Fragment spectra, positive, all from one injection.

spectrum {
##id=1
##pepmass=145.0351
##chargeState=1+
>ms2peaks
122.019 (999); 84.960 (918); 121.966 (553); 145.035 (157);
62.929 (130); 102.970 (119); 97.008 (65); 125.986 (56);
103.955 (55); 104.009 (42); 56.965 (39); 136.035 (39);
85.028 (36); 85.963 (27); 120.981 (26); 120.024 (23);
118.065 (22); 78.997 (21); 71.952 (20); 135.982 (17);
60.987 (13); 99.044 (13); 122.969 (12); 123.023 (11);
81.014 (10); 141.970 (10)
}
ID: Unassigned. Observed at 1.5 min.

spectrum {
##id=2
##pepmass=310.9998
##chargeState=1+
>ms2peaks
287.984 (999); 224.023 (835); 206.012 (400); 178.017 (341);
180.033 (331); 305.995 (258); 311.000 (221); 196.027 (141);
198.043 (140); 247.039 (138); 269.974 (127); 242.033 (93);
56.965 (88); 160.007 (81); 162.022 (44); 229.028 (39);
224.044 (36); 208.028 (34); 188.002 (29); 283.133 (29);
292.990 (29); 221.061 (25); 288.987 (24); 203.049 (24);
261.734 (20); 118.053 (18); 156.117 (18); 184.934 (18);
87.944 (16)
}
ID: No annotation. Observed at 1.3 min.

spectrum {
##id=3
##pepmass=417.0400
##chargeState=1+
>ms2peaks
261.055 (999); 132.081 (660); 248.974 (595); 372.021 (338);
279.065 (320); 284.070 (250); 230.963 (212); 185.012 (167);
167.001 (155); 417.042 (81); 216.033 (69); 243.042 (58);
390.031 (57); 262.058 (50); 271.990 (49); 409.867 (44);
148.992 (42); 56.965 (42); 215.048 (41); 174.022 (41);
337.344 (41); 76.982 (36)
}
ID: No confident match or formula. Observed at 0.9 min.

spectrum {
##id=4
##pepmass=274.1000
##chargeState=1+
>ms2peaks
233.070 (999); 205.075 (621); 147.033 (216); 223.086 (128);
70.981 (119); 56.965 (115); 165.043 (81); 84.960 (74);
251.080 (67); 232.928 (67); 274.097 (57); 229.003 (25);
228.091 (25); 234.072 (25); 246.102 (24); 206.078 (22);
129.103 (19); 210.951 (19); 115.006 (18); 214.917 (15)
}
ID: Unassigned. Observed at 1.8 min.

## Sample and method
Organism: Mus musculus
Acquired on: Q Exactive
Sample metadata: health: healthy; strain: C57BL/6N; material: serum; treatment: control (no sleep deprivation); extract: methanol-water (4:1); method: C18 reverse phase, positive mode, Q Exactive
Title: ONR Primary - plasma
